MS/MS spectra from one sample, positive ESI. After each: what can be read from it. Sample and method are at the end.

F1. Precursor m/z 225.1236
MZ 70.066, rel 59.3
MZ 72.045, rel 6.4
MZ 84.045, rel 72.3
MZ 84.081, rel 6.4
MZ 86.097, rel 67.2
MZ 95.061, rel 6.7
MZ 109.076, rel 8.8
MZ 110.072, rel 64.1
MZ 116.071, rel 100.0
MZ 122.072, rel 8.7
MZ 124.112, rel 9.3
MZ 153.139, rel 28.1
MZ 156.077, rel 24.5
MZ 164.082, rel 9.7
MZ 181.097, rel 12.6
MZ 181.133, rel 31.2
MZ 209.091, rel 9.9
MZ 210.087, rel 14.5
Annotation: Composition C11H17N2O3+; not identified further. Class: Carboxylic acids and derivatives. RT = 7.8 min.
Annotated peaks: 181.133: C10H17N2O+ (CO2 lost); 181.097: C9H13N2O2+ (C2H4O lost); 153.139: C9H17N2+ (C2O3 lost); 124.112: C8H14N+ (C3H3NO3 lost); 116.071: C5H10NO2+ (C6H7NO lost); 109.076: C6H9N2+ (C5H8O3 lost); 95.061: C5H7N2+ (C6H10O3 lost); 86.097: C5H12N+ (C6H5NO3 lost); 84.081: C5H10N+ (C6H7NO3 lost); 84.045: C4H6NO+ (C7H11NO2 lost); 72.045: C3H6NO+ (C8H11NO2 lost); 70.066: C4H8N+ (C7H9NO3 lost)

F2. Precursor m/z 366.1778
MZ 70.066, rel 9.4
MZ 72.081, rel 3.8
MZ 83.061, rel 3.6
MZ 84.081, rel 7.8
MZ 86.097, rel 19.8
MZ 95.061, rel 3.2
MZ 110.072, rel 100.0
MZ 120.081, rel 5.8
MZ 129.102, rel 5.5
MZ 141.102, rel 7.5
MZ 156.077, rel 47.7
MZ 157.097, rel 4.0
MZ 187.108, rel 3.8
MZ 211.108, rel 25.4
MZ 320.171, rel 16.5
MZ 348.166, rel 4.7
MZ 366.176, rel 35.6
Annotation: Likely formula C16H23N5O5 ([M+H]+, ion C16H24N5O5+). Class: Carboxylic acids and derivatives. RT = 7.8 min.
Annotated peaks: 366.176: C16H24N5O5+ (precursor); 348.166: C16H22N5O4+ (H2O lost); 320.171: C15H22N5O3+ (CH2O2 lost); 211.108: C10H15N2O3+ (C6H9N3O2 lost); 157.097: C7H13N2O2+; 156.077: C6H10N3O2+; 141.102: C7H13N2O+; 129.102: C6H13N2O+; 120.081: C8H10N+; 110.072: C5H8N3+; 86.097: C5H12N+; 84.081: C5H10N+; 70.066: C4H8N+

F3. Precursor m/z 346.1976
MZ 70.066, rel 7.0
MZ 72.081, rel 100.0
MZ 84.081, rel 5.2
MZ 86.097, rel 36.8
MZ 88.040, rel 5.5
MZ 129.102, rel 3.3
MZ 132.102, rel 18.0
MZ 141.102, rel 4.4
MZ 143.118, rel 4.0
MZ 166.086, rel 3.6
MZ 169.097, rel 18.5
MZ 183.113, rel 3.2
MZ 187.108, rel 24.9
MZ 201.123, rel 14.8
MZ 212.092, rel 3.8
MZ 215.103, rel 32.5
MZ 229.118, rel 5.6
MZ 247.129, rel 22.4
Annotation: Likely formula C15H27N3O6 ([M+H]+, ion C15H28N3O6+). RT = 7.8 min.
Chance of each structure for C15H27N3O6 [M+H]+: Val-Asp-Ile, CCC(C)C(NC(=O)C(CC(=O)O)NC(=O)C(N)C(C)C)C(=O)O: 9%; Val-Asp-Leu, CC(C)CC(NC(=O)C(CC(=O)O)NC(=O)C(N)C(C)C)C(=O)O: 7%; something else: 84%
Annotated peaks: 247.129: C10H19N2O5+ (C5H9NO lost); 229.118: C10H17N2O4+ (C5H11NO2 lost); 215.103: C9H15N2O4+ (C6H13NO2 lost); 201.123: C9H17N2O3+ (C6H11NO3 lost); 187.108: C8H15N2O3+ (C7H13NO3 lost); 169.097: C8H13N2O2+ (C7H15NO4 lost); 141.102: C7H13N2O+; 132.102: C6H14NO2+; 88.040: C3H6NO2+; 86.097: C5H12N+; 84.081: C5H10N+; 72.081: C4H10N+; 70.066: C4H8N+

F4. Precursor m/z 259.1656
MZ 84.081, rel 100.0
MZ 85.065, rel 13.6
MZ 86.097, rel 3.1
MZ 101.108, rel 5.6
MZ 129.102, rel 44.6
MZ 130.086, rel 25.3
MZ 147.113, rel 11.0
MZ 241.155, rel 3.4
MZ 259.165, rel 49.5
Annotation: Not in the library, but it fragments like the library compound (CCCC=CC(=O)NC(CCCCN)C(=O)O) offset by +15.9949 = +O. Ion C12H23N2O4+, neutral C12H22N2O4. Suggests an extra oxygen (hydroxylated or oxidized form). Treat the relationship as a lead only. RT = 7.9 min.
Annotated peaks: 259.165: C12H23N2O4+ (precursor); 241.155: C12H21N2O3+ (H2O lost); 147.113: C6H15N2O2+ (C6H8O2 lost); 130.086: C6H12NO2+ (C6H11NO2 lost); 129.102: C6H13N2O+ (C6H10O3 lost); 101.108: C5H13N2+ (C7H10O4 lost); 86.097: C5H12N+ (C7H11NO4 lost); 85.065: C5H9O+ (C7H14N2O3 lost); 84.081: C5H10N+ (C7H13NO4 lost)

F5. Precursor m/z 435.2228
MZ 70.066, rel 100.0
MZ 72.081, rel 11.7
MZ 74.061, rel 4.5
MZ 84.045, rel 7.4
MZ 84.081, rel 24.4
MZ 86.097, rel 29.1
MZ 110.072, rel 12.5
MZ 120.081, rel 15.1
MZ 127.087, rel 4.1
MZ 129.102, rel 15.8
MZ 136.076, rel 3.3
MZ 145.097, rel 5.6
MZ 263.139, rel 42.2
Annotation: Likely formula C21H30N4O6 ([M+H]+, ion C21H31N4O6+). RT = 7.9 min.
Annotated peaks: 263.139: C14H19N2O3+ (C7H12N2O3 lost); 145.097: C6H13N2O2+; 129.102: C6H13N2O+; 127.087: C6H11N2O+; 120.081: C8H10N+; 110.072: C5H8N3+; 86.097: C5H12N+; 84.081: C5H10N+; 84.045: C4H6NO+; 74.061: C3H8NO+; 72.081: C4H10N+; 70.066: C4H8N+

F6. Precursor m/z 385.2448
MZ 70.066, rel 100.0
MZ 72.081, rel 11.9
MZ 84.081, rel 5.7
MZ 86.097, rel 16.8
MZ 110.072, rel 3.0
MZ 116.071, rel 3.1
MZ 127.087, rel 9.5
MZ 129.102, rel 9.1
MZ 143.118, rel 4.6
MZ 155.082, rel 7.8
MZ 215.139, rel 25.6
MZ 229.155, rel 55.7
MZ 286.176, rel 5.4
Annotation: Likely formula C18H32N4O5 ([M+H]+, ion C18H33N4O5+). RT = 7.9 min.
Chance of each structure for C18H32N4O5 [M+H]+: CC(C)CC(NC(=O)C1CCCN1C(=O)CNC(=O)C(N)C(C)C)C(=O)O (in silico): 4%; CCC(C)C(NC(=O)C1CCCN1C(=O)CNC(=O)C(N)C(C)C)C(=O)O (in silico): 4%; CCC(C)C(NC(=O)C1CCCN1C(=O)C(NC(=O)CN)C(C)C)C(=O)O (in silico): 3%; something else: 89%
Annotated peaks: 286.176: C13H24N3O4+ (C5H9NO lost); 229.155: C11H21N2O3+ (C7H12N2O2 lost); 215.139: C10H19N2O3+ (C8H14N2O2 lost); 155.082: C7H11N2O2+; 143.118: C7H15N2O+; 129.102: C6H13N2O+; 127.087: C6H11N2O+; 86.097: C5H12N+; 84.081: C5H10N+; 72.081: C4H10N+; 70.066: C4H8N+

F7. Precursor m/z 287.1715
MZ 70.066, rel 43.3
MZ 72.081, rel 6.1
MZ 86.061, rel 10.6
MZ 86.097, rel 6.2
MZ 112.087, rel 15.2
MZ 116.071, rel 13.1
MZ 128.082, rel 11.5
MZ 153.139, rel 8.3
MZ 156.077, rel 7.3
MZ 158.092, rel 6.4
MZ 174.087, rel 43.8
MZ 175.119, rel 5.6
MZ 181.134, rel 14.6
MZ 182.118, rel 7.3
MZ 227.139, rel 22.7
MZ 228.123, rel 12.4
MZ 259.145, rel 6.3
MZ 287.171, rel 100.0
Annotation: Likely formula C12H22N4O4 ([M+H]+, ion C12H23N4O4+). Class: Carboxylic acids and derivatives. RT = 8.0 min.
Annotated peaks: 287.171: C12H23N4O4+ (precursor); 228.123: C11H18NO4+ (CH5N3 lost); 227.139: C11H19N2O3+ (CH4N2O lost); 182.118: C10H16NO2+ (C2H7N3O2 lost); 181.134: C10H17N2O+ (C2H6N2O3 lost); 175.119: C6H15N4O2+ (C6H8O2 lost); 174.087: C6H12N3O3+ (C6H11NO lost); 158.092: C6H12N3O2+ (C6H11NO2 lost); 156.077: C6H10N3O2+ (C6H13NO2 lost); 153.139: C9H17N2+ (C3H6N2O4 lost); 128.082: C5H10N3O+ (C7H13NO3 lost); 116.071: C5H10NO2+ (C7H13N3O2 lost); 112.087: C5H10N3+ (C7H13NO4 lost); 86.097: C5H12N+; 86.061: C4H8NO+; 72.081: C4H10N+; 70.066: C4H8N+

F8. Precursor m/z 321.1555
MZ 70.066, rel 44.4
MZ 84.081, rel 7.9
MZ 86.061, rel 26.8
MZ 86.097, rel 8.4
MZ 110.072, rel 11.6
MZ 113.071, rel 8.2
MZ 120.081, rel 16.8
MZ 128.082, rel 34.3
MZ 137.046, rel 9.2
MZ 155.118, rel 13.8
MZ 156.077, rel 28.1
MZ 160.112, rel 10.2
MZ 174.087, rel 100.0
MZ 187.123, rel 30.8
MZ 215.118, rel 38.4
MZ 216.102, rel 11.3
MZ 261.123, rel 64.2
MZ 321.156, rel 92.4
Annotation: Likely formula C15H20N4O4 ([M+H]+, ion C15H21N4O4+). Class: Carboxylic acids and derivatives. RT = 8.0 min.
Chance of each structure for C15H20N4O4 [M+H]+: NC(N)=NCCCC(=O)C(=O)NC(Cc1ccccc1)C(=O)O (in silico): 19%; NC(N)=NCCC(C=O)C(=O)NC(Cc1ccccc1)C(=O)O (in silico): 3%; something else: 78%
Annotated peaks: 321.156: C15H21N4O4+ (precursor); 261.123: C14H17N2O3+ (CH4N2O lost); 216.102: C13H14NO2+ (C2H7N3O2 lost); 215.118: C13H15N2O+ (C2H6N2O3 lost); 187.123: C12H15N2+ (C3H6N2O4 lost); 174.087: C6H12N3O3+ (C9H9NO lost); 160.112: C11H14N+ (C4H7N3O4 lost); 156.077: C6H10N3O2+ (C9H11NO2 lost); 155.118: C8H15N2O+ (C7H6N2O3 lost); 137.046: C5H5N4O+ (C10H16O3 lost); 128.082: C5H10N3O+ (C10H11NO3 lost); 120.081: C8H10N+; 113.071: C5H9N2O+; 110.072: C5H8N3+; 86.097: C5H12N+; 86.061: C4H8NO+; 84.081: C5H10N+; 70.066: C4H8N+

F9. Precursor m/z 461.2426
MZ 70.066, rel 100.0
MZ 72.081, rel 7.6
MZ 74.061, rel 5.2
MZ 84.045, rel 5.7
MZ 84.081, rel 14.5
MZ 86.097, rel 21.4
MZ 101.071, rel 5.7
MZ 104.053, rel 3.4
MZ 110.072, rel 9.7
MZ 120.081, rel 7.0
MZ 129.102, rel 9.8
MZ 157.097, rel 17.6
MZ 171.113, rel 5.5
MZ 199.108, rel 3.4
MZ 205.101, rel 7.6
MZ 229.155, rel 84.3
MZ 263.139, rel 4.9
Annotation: Likely formula C20H36N4O6S ([M+H]+, ion C20H37N4O6S+). Class: Carboxylic acids and derivatives. RT = 8.0 min.
Annotated peaks: 263.139: C14H19N2O3+ (C6H18N2O3S lost); 229.155: C11H21N2O3+; 171.113: C8H15N2O2+; 157.097: C7H13N2O2+; 129.102: C6H13N2O+; 120.081: C8H10N+; 110.072: C5H8N3+; 101.071: C4H9N2O+; 86.097: C5H12N+; 84.081: C5H10N+; 84.045: C4H6NO+; 74.061: C3H8NO+; 72.081: C4H10N+; 70.066: C4H8N+

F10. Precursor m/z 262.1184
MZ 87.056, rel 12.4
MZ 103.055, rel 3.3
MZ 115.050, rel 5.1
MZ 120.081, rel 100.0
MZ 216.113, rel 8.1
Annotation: No confident match or formula. RT = 8.1 min

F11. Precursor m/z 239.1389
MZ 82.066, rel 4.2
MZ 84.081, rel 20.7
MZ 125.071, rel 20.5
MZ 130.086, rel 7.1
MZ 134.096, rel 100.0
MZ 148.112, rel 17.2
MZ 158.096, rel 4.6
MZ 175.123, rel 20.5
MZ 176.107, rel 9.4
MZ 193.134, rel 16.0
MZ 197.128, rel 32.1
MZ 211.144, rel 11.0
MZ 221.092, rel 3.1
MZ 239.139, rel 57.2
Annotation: Likely formula C12H18N2O3 ([M+H]+, ion C12H19N2O3+). Class: Carboxylic acids and derivatives. RT = 8.1 min.
Chance of each structure for C12H18N2O3 [M+H]+: CC(=O)NC(CCCCn1cccc1)C(=O)O (in silico): 13%; CC(=O)c1cccn1CCCCC(N)C(=O)O (in silico): 6%; something else: 81%
Annotated peaks: 239.139: C12H19N2O3+ (precursor); 211.144: C11H19N2O2+ (CO lost); 197.128: C10H17N2O2+ (C2H2O lost); 193.134: C11H17N2O+ (CH2O2 lost); 176.107: C11H14NO+ (CH5NO2 lost); 175.123: C11H15N2+ (CH2O2 + H2O lost); 158.096: C11H12N+ (CH7NO3 lost); 148.112: C10H14N+ (C2H5NO3 lost); 134.096: C9H12N+ (C3H7NO3 lost); 130.086: C6H12NO2+ (C6H7NO lost); 125.071: C6H9N2O+ (C6H10O2 lost); 84.081: C5H10N+ (C7H9NO3 lost); 82.066: C5H8N+ (C7H11NO3 lost)

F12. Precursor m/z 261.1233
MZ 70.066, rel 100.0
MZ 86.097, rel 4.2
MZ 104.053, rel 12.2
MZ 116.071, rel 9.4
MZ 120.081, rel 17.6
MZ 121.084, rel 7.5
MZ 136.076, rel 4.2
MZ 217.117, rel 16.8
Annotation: Likely formula C14H16N2O3 ([M+H]+, ion C14H17N2O3+). Class: Carboxylic acids and derivatives. RT = 8.1 min.
Chance of each structure for C14H16N2O3 [M+H]+: cyclo(tyrosyl-prolyl), O=C1NC(Cc2ccc(O)cc2)C(=O)N2CCCC12: 36%; something else: 64%
Annotated peaks: 136.076: C8H10NO+ (C6H7NO2 lost); 120.081: C8H10N+ (C6H7NO3 lost); 116.071: C5H10NO2+ (C9H7NO lost); 86.097: C5H12N+ (C9H5NO3 lost); 70.066: C4H8N+ (C10H9NO3 lost)

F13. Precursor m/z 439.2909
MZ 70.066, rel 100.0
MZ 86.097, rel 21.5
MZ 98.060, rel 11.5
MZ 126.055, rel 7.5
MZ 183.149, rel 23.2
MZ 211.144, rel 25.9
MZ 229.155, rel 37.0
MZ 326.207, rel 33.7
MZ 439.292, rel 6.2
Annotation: Likely formula C22H38N4O5 ([M+H]+, ion C22H39N4O5+). Class: Polypeptides. RT = 8.1 min.
Chance of each structure for C22H38N4O5 [M+H]+: CC(C)CC(N)C(=O)N1CCCC1C(=O)N1CCCC1C(=O)NC(CC(C)C)C(=O)O: 4%; CCC(C)C(NC(=O)C1CCCN1C(=O)C1CCCN1C(=O)C(N)CC(C)C)C(=O)O (in silico): 4%; CCC(C)C(N)C(=O)N1CCCC1C(=O)N1CCCC1C(=O)NC(C(=O)O)C(C)CC (in silico): 3%; CCC(C)C(N)C(=O)N1CCCC1C(=O)N1CCCC1C(=O)NC(CC(C)C)C(=O)O (in silico): 3%; something else: 86%
Annotated peaks: 439.292: C22H39N4O5+ (precursor); 326.207: C16H28N3O4+ (C6H11NO lost); 229.155: C11H21N2O3+; 211.144: C11H19N2O2+; 183.149: C10H19N2O+; 126.055: C6H8NO2+; 98.060: C5H8NO+; 86.097: C5H12N+; 70.066: C4H8N+

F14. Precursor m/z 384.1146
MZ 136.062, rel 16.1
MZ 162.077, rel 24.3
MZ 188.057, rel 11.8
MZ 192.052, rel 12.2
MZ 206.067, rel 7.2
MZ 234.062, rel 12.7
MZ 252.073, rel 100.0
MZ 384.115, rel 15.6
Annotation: C14H17N5O8, seen as [M+H]+. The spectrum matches S-N6-succinyladenosine, O=C(O)CC(Nc1ncnc2c1ncn2C1OC(CO)C(O)C1O)C(=O)O (MSI level 2). RT = 8.2 min.
Annotated peaks: 384.115: C14H18N5O8+ (precursor); 252.073: C9H10N5O4+ (piece *n1cnc2c(NC(CC(=O)O)C(=O)O)ncnc21); 162.077: C7H8N5+; 136.062: C5H6N5+ protonated adenine

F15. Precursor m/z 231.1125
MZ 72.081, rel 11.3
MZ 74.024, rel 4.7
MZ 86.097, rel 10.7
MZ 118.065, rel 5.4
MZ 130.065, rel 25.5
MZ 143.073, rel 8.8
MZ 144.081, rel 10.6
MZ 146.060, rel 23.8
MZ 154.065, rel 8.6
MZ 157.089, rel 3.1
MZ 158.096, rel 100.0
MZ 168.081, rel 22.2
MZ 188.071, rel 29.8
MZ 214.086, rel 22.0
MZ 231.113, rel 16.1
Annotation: [M+H]+ of Tetrahydroharman-3-carboxylic acid (C13H14N2O2); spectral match. [nH]1c2c(c3ccccc13)CC(C(=O)O)NC2C. RT = 8.2 min.
Annotated peaks: 231.113: C13H15N2O2+ (precursor); 214.086: C13H12NO2+ (NH3 lost); 188.071: C11H10NO2+ (C2H5N lost); 168.081: C12H10N+ (CH5NO2 lost); 158.096: C11H12N+ (C2H3NO2 lost); 154.065: C11H8N+ (C2H7NO2 lost); 146.060: C9H8NO+ (C4H7NO lost); 144.081: C10H10N+ (C3H5NO2 lost); 130.065: C9H8N+ indolylmethyl (quinolinium); 118.065: C8H8N+ (C5H7NO2 lost); 74.024: C2H4NO2+ (C11H11N lost)

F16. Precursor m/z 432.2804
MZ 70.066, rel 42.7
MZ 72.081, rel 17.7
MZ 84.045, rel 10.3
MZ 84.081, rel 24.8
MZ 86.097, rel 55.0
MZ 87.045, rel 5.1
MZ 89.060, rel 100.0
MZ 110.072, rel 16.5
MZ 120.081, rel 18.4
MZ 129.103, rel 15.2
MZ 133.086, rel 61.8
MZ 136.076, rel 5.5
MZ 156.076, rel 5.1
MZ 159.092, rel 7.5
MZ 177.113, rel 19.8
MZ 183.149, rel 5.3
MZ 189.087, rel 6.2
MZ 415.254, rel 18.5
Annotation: Composition C18H42NO10+; not identified further. Class: Organooxygen compounds. RT = 8.2 min.
Annotated peaks: 415.254: C18H39O10+ (NH3 lost); 177.113: C8H17O4+; 133.086: C6H13O3+; 89.060: C4H9O2+; 87.045: C4H7O2+

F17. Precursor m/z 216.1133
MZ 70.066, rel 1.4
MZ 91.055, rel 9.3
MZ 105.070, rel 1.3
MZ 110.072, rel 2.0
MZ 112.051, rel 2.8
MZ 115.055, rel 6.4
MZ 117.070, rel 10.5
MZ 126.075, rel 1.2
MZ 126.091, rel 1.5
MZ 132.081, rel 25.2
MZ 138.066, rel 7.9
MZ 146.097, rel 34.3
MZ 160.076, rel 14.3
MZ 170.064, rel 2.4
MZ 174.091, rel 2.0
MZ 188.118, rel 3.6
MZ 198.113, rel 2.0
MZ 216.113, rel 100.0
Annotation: Likely formula C12H13N3O ([M+H]+, ion C12H14N3O+). RT = 8.3 min.
Annotated peaks: 216.113: C12H14N3O+ (precursor); 188.118: C11H14N3+ (CO lost); 174.091: C11H12NO+ (CH2N2 lost); 160.076: C10H10NO+ (C2H4N2 lost); 146.097: C10H12N+ (C2H2N2O lost); 138.066: C6H8N3O+ (C6H6 lost); 132.081: C9H10N+ (C3H4N2O lost); 117.070: C9H9+ (C3H5N3O lost); 115.055: C9H7+ (C3H7N3O lost); 112.051: C4H6N3O+ (C8H8 lost); 110.072: C5H8N3+ (C7H6O lost); 91.055: C7H7+ (C5H7N3O lost)

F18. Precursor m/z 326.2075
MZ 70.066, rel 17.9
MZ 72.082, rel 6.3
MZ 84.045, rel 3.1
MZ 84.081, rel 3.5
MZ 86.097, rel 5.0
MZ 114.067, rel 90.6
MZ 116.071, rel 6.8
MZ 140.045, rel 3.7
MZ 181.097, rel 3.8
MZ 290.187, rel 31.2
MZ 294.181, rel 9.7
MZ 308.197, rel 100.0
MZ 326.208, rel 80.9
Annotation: Likely formula C16H27N3O4 ([M+H]+, ion C16H28N3O4+). RT = 8.3 min.
Annotated peaks: 326.208: C16H28N3O4+ (precursor); 308.197: C16H26N3O3+ (H2O lost); 294.181: C15H24N3O3+ (CH4O lost); 290.187: C16H24N3O2+ (2 H2O lost); 114.067: C4H8N3O+; 86.097: C5H12N+; 72.082: C4H10N+; 70.066: C4H8N+

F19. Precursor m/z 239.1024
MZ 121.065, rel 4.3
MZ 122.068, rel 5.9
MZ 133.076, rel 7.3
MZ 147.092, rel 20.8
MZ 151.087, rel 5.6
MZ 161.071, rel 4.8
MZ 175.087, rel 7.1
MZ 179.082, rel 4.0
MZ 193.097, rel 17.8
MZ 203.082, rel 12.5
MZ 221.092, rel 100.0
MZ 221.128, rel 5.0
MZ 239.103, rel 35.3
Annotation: Likely formula C11H14N2O4 ([M+H]+, ion C11H15N2O4+). RT = 8.3 min.
Chance of each structure for C11H14N2O4 [M+H]+: 3-[5-(2-carboxyethyl)-6-methylpyrazin-2-yl]propanoic acid, Cc1nc(CCC(=O)O)cnc1CCC(=O)O: 21%; O=C(O)CCCc1cnc(CCC(=O)O)cn1 (in silico): 7%; something else: 72%
Annotated peaks: 239.103: C11H15N2O4+ (precursor); 221.092: C11H13N2O3+ (H2O lost); 203.082: C11H11N2O2+ (2 H2O lost); 193.097: C10H13N2O2+ (CH2O2 lost); 175.087: C10H11N2O+ (CH2O2 + H2O lost); 161.071: C9H9N2O+ (C2H6O3 lost); 151.087: C8H11N2O+ (C3H4O3 lost); 147.092: C9H11N2+ (C2H4O4 lost); 133.076: C8H9N2+ (C3H6O4 lost); 121.065: C8H9O+ (C3H6N2O3 lost)

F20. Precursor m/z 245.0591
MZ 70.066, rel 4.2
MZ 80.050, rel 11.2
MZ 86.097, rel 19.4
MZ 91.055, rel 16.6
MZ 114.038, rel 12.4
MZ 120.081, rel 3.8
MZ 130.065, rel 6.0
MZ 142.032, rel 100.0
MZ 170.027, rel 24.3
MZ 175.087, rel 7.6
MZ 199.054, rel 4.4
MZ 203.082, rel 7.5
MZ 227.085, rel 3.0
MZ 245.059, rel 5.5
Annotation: Likely formula C9H12N2O4S ([M+H]+, ion C9H13N2O4S+). RT = 8.3 min.
Chance of each structure for C9H12N2O4S [M+H]+: O=C(O)CNC(=O)C1CSC2CCC(=O)N21 (in silico): 13%; Cc1sc(=O)n(CC(=O)NCC(=O)O)c1C: 6%; something else: 81%
Annotated peaks: 245.059: C9H13N2O4S+ (precursor); 199.054: C8H11N2O2S+ (CH2O2 lost); 170.027: C7H8NO2S+ (C2H5NO2 lost); 142.032: C6H8NOS+ (C3H5NO3 lost); 130.065: C9H8N+ (H5NO4S lost); 114.038: C5H8NS+ (C4H5NO4 lost); 91.055: C7H7+ (C2H6N2O4S lost); 80.050: C5H6N+ (C4H7NO4S lost); 70.066: C4H8N+ (C5H5NO4S lost)

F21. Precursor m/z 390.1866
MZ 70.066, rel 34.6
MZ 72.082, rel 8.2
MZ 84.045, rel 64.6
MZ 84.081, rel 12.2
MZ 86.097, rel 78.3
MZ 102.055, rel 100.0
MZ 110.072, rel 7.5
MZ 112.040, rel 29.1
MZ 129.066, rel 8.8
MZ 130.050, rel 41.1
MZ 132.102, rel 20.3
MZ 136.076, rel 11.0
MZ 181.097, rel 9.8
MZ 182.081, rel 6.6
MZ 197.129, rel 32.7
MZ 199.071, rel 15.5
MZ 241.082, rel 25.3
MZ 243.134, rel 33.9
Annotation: Likely formula C16H27N3O8 ([M+H]+, ion C16H28N3O8+). RT = 8.5 min.
Annotated peaks: 243.134: C11H19N2O4+ (C5H9NO4 lost); 241.082: C10H13N2O5+ (C6H15NO3 lost); 199.071: C8H11N2O4+ (C8H17NO4 lost); 197.129: C10H17N2O2+ (C6H11NO6 lost); 182.081: C9H12NO3+; 181.097: C9H13N2O2+; 136.076: C8H10NO+; 132.102: C6H14NO2+; 130.050: C5H8NO3+; 129.066: C5H9N2O2+; 112.040: C5H6NO2+; 110.072: C5H8N3+; 102.055: C4H8NO2+; 86.097: C5H12N+; 84.081: C5H10N+; 84.045: C4H6NO+; 72.082: C4H10N+; 70.066: C4H8N+

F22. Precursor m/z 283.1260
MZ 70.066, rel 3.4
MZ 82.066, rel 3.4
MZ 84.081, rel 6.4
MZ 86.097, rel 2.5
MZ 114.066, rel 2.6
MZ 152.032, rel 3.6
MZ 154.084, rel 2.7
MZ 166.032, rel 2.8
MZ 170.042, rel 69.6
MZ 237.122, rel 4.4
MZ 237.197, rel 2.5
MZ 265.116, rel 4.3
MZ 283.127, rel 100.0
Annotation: Likely formula C11H20N2O5 ([M+Na]+, ion C11H20N2NaO5+). Class: Carboxylic acids and derivatives. RT = 8.5 min.
Chance of each structure for C11H20N2O5 [M+Na]+: Isoleucylglutamate, CCC(C)C(N)C(=O)NC(CCC(=O)O)C(=O)O: 7%; Leu-Glu, CC(C)CC(N)C(=O)NC(CCC(=O)O)C(=O)O: 4%; something else: 89%
Annotated peaks: 283.127: C11H20N2NaO5+ (precursor); 265.116: C11H18N2NaO4+ (H2O lost); 237.122: C10H18N2NaO3+ (CH2O2 lost); 170.042: C5H9NNaO4+ (C6H11NO lost); 152.032: C5H7NNaO3+ (C6H13NO2 lost); 84.081: C5H10N+ (C6H10NNaO5 lost); 82.066: C5H8N+; 70.066: C4H8N+

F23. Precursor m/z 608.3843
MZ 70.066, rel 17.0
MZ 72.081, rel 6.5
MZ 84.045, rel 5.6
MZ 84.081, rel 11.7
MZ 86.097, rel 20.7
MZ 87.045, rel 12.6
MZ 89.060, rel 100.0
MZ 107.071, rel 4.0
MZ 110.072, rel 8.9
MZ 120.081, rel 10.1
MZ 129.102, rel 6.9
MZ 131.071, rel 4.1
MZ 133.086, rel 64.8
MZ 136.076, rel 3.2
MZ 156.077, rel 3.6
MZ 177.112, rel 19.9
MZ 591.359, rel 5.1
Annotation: Composition C26H58NO14+; not identified further. Class: Organooxygen compounds. RT = 8.5 min.
Annotated peaks: 591.359: C26H55O14+ (NH3 lost); 177.112: C8H17O4+; 133.086: C6H13O3+; 131.071: C6H11O3+; 107.071: C4H11O3+; 89.060: C4H9O2+; 87.045: C4H7O2+

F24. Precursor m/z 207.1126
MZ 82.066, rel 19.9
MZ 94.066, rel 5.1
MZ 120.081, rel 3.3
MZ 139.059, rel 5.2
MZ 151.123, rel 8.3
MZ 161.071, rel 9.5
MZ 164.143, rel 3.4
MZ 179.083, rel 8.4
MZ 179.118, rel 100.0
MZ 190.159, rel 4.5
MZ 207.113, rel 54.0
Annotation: Composition C11H15N2O2+; not identified further. RT = 8.5 min.
Chance of each structure for C11H16N2O3 [M+H-H2O]+: O=C(O)C1CCCN1C(=O)C1=NCCCC1 (in silico): 13%; something else: 87%
Annotated peaks: 207.113: C11H15N2O2+ (precursor); 179.118: C10H15N2O+ (CO lost); 161.071: C9H9N2O+ (C2H6O lost); 151.123: C9H15N2+ (C2O2 lost); 94.066: C6H8N+ (C5H7NO2 lost); 82.066: C5H8N+ (C6H7NO2 lost)

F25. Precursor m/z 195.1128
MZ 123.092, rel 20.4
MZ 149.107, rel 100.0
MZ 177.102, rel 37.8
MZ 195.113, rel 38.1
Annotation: Composition C10H15N2O2+; not identified further. RT = 8.5 min.
Chance of each structure for C10H14N2O2 [M+H]+: 3-ethyl-4-(1H-imidazol-5-ylmethyl)oxolan-2-one, CCC1C(=O)OCC1Cc1cnc[nH]1: 11%; Laccarin, CC(O)=C1C(O)=NC2C1=NCCC2C: 7%; 3-(4,5,6,7-tetrahydro-1H-benzimidazol-2-yl)propanoic acid, O=C(O)CCc1nc2c([nH]1)CCCC2: 4%; something else: 78%
Annotated peaks: 195.113: C10H15N2O2+ (precursor); 177.102: C10H13N2O+ (H2O lost); 149.107: C9H13N2+ (CH2O2 lost); 123.092: C7H11N2+ (C3H4O2 lost)

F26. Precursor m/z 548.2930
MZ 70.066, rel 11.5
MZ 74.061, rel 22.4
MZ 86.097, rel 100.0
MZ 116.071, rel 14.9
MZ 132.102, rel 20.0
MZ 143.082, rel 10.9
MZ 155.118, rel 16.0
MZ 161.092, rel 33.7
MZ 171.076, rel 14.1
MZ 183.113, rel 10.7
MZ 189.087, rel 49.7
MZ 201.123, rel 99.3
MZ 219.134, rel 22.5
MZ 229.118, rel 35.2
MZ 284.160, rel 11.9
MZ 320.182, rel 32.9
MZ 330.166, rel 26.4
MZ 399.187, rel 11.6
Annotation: Likely formula C23H41N5O10 ([M+H]+, ion C23H42N5O10+). RT = 8.6 min.
Annotated peaks: 399.187: C17H27N4O7+ (C6H15NO3 lost); 330.166: C14H24N3O6+; 320.182: C13H26N3O6+; 284.160: C13H22N3O4+; 229.118: C10H17N2O4+; 219.134: C9H19N2O4+; 201.123: C9H17N2O3+; 189.087: C7H13N2O4+; 183.113: C9H15N2O2+; 171.076: C7H11N2O3+; 161.092: C6H13N2O3+; 155.118: C8H15N2O+; 143.082: C6H11N2O2+; 132.102: C6H14NO2+; 116.071: C5H10NO2+; 86.097: C5H12N+; 74.061: C3H8NO+; 70.066: C4H8N+

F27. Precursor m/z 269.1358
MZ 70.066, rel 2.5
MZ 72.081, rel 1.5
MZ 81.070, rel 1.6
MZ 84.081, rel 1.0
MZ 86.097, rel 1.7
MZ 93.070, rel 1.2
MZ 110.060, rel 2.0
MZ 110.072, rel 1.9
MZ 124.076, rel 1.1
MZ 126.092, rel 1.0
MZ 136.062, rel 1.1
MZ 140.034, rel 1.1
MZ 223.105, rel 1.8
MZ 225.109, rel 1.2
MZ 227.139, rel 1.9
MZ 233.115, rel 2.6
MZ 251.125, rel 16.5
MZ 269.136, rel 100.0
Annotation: Level 4: C10H16N6O3 | [M+H]+. RT = 8.7 min.
Annotated peaks: 269.136: C10H17N6O3+ (precursor); 251.125: C10H15N6O2+ (H2O lost); 233.115: C10H13N6O+ (2 H2O lost); 227.139: C9H17N5O2+•; 140.034: C6H6NO3+ (C4H11N5 lost); 136.062: C5H6N5+ (C5H11NO3 lost); 126.092: C7H12NO+ (C3H5N5O2 lost); 124.076: C7H10NO+ (C3H7N5O2 lost); 110.072: C5H8N3+ (C5H9N3O3 lost); 110.060: C6H8NO+ (C4H9N5O2 lost); 86.097: C5H12N+ (C5H5N5O3 lost); 84.081: C5H10N+ (C5H7N5O3 lost); 81.070: C6H9+ (C4H8N6O3 lost); 72.081: C4H10N+ (C6H7N5O3 lost); 70.066: C4H8N+ (C6H9N5O3 lost)

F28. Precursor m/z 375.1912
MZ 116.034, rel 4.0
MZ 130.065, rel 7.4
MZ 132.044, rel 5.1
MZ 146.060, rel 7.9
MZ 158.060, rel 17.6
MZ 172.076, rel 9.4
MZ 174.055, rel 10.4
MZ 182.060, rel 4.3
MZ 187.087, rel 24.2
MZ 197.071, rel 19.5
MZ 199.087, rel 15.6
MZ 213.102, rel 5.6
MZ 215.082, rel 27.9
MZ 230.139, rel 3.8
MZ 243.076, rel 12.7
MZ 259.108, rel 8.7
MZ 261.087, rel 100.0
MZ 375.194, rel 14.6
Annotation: Level 4: C20H26N2O5 | [M+H]+. RT = 8.8 min.
Annotated peaks: 375.194: C20H27N2O5+ (precursor); 261.087: C13H13N2O4+ (C7H14O lost); 259.108: C14H15N2O3+ (C6H12O2 lost); 243.076: C13H11N2O3+ (C7H16O2 lost); 215.082: C12H11N2O2+ (C8H16O3 lost); 213.102: C13H13N2O+ (C7H14O4 lost); 199.087: C12H11N2O+ (C8H16O4 lost); 197.071: C12H9N2O+ (C8H18O4 lost); 187.087: C11H11N2O+ (C9H16O4 lost); 182.060: C12H8NO+ (C8H19NO4 lost); 174.055: C10H8NO2+; 172.076: C11H10NO+; 158.060: C10H8NO+; 146.060: C9H8NO+; 132.044: C8H6NO+; 130.065: C9H8N+

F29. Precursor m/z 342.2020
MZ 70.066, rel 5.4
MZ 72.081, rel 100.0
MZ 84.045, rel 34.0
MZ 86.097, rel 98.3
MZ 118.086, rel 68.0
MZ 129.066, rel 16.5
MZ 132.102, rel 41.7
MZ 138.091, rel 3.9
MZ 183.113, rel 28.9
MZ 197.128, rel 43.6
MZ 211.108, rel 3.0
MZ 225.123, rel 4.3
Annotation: Level 3: related to the [M+H]+ ion of Pyroglutamylvaline, CC(C)C(NC(=O)C1CCC(=O)N1)C(=O)O, with +C6H11NO (+113.0841 Da). Formula C16H27N3O5, [M+H]+. Treat the relationship as a lead only. RT = 8.8 min.
Annotated peaks: 211.108: C10H15N2O3+ (C6H13NO2 lost); 197.128: C10H17N2O2+ (C6H11NO3 lost); 183.113: C9H15N2O2+ (C7H13NO3 lost); 138.091: C8H12NO+; 129.066: C5H9N2O2+; 118.086: C5H12NO2+; 86.097: C5H12N+; 84.045: C4H6NO+; 72.081: C4H10N+; 70.066: C4H8N+

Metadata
Mass spectrometer: Q Exactive
Medium: SY
Extract: PBS
Run type: medium control
Dataset: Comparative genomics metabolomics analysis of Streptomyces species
